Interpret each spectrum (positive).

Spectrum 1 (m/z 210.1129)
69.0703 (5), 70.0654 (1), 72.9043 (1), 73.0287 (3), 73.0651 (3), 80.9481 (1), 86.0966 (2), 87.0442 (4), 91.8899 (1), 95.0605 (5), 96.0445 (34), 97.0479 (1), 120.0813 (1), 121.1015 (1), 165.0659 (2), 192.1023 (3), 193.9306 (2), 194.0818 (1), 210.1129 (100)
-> Composition C11H16NO3+; not identified further. (p = 0.99). It comes off at 101 s.

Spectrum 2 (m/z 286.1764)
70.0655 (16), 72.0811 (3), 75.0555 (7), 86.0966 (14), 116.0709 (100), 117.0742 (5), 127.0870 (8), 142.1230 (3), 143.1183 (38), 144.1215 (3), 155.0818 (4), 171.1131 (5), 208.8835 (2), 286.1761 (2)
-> Composition C13H24N3O4+; not identified further. Likely class: Carboxylic acids and derivatives. (p = 1.00). It comes off at 102 s.

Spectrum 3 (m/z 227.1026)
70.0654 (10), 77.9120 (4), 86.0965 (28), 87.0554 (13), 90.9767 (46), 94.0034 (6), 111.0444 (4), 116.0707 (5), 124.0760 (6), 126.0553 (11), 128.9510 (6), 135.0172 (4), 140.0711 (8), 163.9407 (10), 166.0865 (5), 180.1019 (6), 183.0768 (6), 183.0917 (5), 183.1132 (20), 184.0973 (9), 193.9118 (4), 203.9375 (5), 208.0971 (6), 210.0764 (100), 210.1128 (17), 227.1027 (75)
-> Fragments: 210.0764 C10H12NO4+, 183.1132 C9H15N2O2+, 86.0965 C5H12N+. Composition C10H15N2O4+; not identified further. Possibly formed in the source. (p = 0.93). It comes off at 102 s.

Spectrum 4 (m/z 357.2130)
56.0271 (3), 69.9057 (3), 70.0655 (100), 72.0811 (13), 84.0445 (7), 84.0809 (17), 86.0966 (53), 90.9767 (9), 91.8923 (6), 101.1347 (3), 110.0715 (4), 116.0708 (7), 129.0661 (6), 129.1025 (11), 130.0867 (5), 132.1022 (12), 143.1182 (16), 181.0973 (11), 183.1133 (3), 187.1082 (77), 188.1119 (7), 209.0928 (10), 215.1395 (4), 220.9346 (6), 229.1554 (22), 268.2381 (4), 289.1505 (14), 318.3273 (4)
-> Likely formula C16H28N4O5 ([M+H]+, ion C16H29N4O5+). Likely class: Polypeptides. (p = 0.98). It comes off at 106 s.

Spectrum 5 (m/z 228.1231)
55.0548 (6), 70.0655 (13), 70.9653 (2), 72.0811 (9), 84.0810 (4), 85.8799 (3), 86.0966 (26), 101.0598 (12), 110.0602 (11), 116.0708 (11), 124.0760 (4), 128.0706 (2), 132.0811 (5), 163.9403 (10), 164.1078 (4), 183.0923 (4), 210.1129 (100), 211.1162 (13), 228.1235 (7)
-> Likely formula C11H17NO4 ([M+H]+, ion C11H18NO4+). (p = 0.93). It comes off at 106 s.

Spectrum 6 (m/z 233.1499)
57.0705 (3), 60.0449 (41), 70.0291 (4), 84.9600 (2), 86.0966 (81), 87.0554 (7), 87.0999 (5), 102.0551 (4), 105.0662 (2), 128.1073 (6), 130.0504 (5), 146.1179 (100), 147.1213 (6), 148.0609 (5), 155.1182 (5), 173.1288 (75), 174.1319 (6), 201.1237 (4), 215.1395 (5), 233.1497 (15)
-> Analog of Ser-Ile (CCC(C)C(NC(=O)C(N)CO)C(=O)O); mass difference +14.0157, +CH2. So [M+H]+ of C10H20N2O4. Likely change: one more CH2 (methylated form or homolog). The formula is firmer than the structure. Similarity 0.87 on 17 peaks. It comes off at 107 s.

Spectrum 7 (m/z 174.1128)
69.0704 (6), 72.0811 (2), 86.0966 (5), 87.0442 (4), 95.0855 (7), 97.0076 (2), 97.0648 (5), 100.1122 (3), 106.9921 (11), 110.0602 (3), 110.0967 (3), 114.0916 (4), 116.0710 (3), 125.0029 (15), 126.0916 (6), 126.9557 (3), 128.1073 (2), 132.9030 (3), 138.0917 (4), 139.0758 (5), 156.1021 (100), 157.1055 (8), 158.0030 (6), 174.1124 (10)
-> Likely formula C8H15NO3 ([M+H]+, ion C8H16NO3+). (p = 0.79). It comes off at 107 s.
Candidates for C8H15NO3 [M+H]+, with the chance of each: 10% 8-amino-3-oxooctanoic acid, NCCCCCC(=O)CC(=O)O | 90% other

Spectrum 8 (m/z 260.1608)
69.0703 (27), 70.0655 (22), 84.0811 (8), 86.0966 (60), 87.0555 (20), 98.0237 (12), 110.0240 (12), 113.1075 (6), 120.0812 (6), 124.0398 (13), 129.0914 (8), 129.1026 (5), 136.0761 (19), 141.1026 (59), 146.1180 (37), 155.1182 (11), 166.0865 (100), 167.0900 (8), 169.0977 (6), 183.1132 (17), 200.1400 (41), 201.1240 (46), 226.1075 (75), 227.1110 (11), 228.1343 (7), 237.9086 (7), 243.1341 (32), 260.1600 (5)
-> Likely formula C11H21N3O4 ([M+H]+, ion C11H22N3O4+). Likely class: Carboxylic acids and derivatives. (p = 0.99). It comes off at 108 s.
Candidates for C11H21N3O4 [M+H]+, with the chance of each: 10% CCC(C)C(NC(=O)C(N)CC(N)=O)C(=O)OC (in silico) | 90% other

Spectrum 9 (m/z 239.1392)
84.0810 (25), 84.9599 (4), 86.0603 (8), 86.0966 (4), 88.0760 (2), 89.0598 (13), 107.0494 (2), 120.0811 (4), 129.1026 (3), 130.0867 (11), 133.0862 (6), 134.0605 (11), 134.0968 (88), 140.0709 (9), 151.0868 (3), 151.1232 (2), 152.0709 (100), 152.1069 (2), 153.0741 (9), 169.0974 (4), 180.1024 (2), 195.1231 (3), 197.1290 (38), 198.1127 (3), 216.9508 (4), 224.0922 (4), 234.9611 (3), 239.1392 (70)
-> Assigned ions: 152.0709 C8H10NO2+, 134.0968 C9H12N+. Composition C12H19N2O3+; not identified further. (p = 0.93). It comes off at 109 s.
Candidates for C12H18N2O3 [M+H]+, with the chance of each: 13% CC(=O)NC(CCCCn1cccc1)C(=O)O (in silico) | 5% CCCC(=O)NCc1c(O)c(=O)cc(C)n1C | 82% other

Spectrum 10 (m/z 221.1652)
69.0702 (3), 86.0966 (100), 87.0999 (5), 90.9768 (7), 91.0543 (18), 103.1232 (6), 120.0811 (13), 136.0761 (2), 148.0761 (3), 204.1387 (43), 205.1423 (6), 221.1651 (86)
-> Peaks explained: 204.1387 C13H18NO+, 86.0966 C5H12N+. Likely formula C13H20N2O ([M+H]+, ion C13H21N2O+). Likely class: Benzene and substituted derivatives. (p = 0.99). It comes off at 110 s.
Candidates for C13H20N2O [M+H]+, with the chance of each: 23% N-(5-aminopentyl)-2-phenylacetamide, NCCCCCNC(=O)Cc1ccccc1 (in silico) | 77% other

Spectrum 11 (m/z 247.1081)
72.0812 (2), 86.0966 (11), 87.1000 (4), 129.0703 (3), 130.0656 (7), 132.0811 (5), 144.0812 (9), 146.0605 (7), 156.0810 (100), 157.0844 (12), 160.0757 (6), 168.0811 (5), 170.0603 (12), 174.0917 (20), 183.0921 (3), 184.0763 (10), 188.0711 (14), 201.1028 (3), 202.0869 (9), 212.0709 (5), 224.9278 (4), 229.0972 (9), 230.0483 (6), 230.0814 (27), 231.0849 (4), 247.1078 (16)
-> Assigned ions: 230.0814 C13H12NO3+, 174.0917 C11H12NO+, 156.0810 C11H10N+. Likely formula C13H14N2O3 ([M+H]+, ion C13H15N2O3+). (p = 0.95). It comes off at 111 s.
Candidates for C13H14N2O3 [M+H]+, with the chance of each: 43% O=C(O)C1Cc2c([nH]c3ccccc23)C(CO)N1 | 4% 2-amino-5-(1H-indol-3-yl)-4-oxopentanoic acid, NC(CC(=O)Cc1c[nH]c2ccccc12)C(=O)O | 53% other

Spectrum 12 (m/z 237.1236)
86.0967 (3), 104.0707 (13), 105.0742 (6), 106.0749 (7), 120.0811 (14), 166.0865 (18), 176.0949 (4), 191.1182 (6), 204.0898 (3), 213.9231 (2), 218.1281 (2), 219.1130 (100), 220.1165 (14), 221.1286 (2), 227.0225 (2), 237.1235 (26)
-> Peaks explained: 219.1130 C12H15N2O2+, 191.1182 C11H15N2O+, 166.0865 C9H12NO2+, 120.0811 C8H10N+, 104.0707 C4H10NO2+. Composition C12H17N2O3+; not identified further. (p = 1.00). It comes off at 114 s.

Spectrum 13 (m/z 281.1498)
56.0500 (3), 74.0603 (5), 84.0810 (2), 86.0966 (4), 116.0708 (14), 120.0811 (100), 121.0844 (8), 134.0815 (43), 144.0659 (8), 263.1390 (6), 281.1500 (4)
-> Likely formula C14H20N2O4 ([M+H]+, ion C14H21N2O4+). Likely class: Carboxylic acids and derivatives. (p = 1.00). It comes off at 121 s.
Candidates for C14H20N2O4 [M+H]+, with the chance of each: 21% COC(=O)C(NC(=O)C(N)Cc1ccccc1)C(C)O (in silico) | 79% other

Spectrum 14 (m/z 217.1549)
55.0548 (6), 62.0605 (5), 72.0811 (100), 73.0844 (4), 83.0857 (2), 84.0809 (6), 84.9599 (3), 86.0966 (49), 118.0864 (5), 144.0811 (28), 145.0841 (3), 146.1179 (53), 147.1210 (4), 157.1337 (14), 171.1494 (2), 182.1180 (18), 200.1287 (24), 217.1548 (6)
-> Main product ions: 200.1287 C10H18NO3+, 182.1180 C10H16NO2+, 157.1337 C8H17N2O+, 146.1179 C7H16NO2+, 86.0966 C5H12N+, 72.0811 C4H10N+. Likely formula C10H20N2O3 ([M+H]+, ion C10H21N2O3+). Likely class: Carboxylic acids and derivatives. (p = 0.99). It comes off at 122 s.
Candidates for C10H20N2O3 [M+H]+, with the chance of each: 17% Valylvaline, CC(C)C(N)C(=O)NC(C(=O)O)C(C)C | 83% other

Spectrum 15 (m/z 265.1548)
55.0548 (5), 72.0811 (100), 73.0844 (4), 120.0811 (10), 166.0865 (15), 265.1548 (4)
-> Neutral formula C14H20N2O3 ([M+H]+); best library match Valylphenylalanine, SMILES N(C(=O)C(N)C(C)C)C(Cc1ccccc1)C(=O)O. Class: Organic acids and derivatives / Carboxylic acids and derivatives. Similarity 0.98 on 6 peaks. It comes off at 124 s.

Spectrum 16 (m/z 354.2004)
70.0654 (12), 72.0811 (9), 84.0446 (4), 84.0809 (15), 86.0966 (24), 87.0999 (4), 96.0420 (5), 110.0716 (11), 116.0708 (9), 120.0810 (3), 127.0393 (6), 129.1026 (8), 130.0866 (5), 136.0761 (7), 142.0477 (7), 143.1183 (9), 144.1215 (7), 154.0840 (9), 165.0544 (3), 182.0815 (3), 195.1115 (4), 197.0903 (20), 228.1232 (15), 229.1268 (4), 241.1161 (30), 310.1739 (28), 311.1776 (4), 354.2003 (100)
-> Likely formula C15H29N3O5 ([M+Na]+, ion C15H29N3NaO5+). (p = 0.91). It comes off at 128 s.

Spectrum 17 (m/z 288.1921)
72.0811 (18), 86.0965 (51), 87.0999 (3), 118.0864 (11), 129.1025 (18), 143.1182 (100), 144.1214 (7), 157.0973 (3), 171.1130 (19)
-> Peaks explained: 171.1130 C8H15N2O2+, 143.1182 C7H15N2O+, 86.0965 C5H12N+. Likely formula C13H25N3O4 ([M+H]+, ion C13H26N3O4+). (p = 1.00). It comes off at 128 s.
Candidates for C13H25N3O4 [M+H]+, with the chance of each: 23% Gly-Ile-Val, CCC(C)C(NC(=O)CN)C(=O)NC(C(=O)O)C(C)C | 7% Gly-Leu-Val, CC(C)CC(NC(=O)CN)C(=O)NC(C(=O)O)C(C)C | 70% other

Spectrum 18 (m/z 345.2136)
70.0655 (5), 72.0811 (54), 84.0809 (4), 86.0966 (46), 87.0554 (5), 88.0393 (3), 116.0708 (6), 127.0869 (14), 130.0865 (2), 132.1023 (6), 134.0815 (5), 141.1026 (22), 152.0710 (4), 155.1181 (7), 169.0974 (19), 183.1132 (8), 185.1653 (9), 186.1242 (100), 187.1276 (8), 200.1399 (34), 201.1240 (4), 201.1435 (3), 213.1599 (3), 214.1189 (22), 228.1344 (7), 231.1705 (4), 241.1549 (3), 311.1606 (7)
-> Likely formula C15H28N4O5 ([M+H]+, ion C15H29N4O5+). (p = 0.98). It comes off at 128 s.
Candidates for C15H28N4O5 [M+H]+, with the chance of each: 11% Asn-Val-Ile, CCC(C)C(NC(=O)C(NC(=O)C(N)CC(N)=O)C(C)C)C(=O)O | 5% Asn-Val-Leu, CC(C)CC(NC(=O)C(NC(=O)C(N)CC(N)=O)C(C)C)C(=O)O | 84% other

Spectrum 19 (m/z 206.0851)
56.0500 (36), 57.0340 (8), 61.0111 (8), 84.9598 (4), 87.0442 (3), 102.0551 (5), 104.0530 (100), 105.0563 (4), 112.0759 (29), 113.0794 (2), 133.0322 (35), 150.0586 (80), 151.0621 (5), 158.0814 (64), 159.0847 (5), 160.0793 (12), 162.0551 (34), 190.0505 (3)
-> C8H15NO3S, [M+H]+, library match (level 2). SMILES CCC(=O)NC(CCSC)C(=O)O. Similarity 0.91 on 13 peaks. It comes off at 129 s.

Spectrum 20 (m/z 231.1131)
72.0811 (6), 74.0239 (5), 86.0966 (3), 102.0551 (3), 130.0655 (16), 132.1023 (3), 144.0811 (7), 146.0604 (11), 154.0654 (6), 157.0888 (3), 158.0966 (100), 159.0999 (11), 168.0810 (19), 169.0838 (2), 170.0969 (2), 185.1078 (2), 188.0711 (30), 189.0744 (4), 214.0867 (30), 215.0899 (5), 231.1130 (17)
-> Main product ions: 214.0867 C13H12NO2+, 188.0711 C11H10NO2+, 168.0810 C12H10N+, 158.0966 C11H12N+. C13H14N2O2, seen as [M+H]+. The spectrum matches Tetrahydroharman-3-carboxylic acid, c12ccccc1c1c([nH]2)C(C)NC(C(=O)O)C1 (MSI level 2). Isomers are not excluded. Class: Alkaloids and derivatives > Harmala alkaloids. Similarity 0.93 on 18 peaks. It comes off at 129 s.

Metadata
Organism or sample type: Homo sapiens
MS platform: Q Exactive
Preparation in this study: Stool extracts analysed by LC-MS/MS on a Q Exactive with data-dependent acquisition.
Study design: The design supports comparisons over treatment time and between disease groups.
Material: feces
Time: week 3
Clinical group: inflammatory bowel disease
Study: Untargeted Metabolomics Samples UCSD
Tags: untargeted metabolomics, LCMS
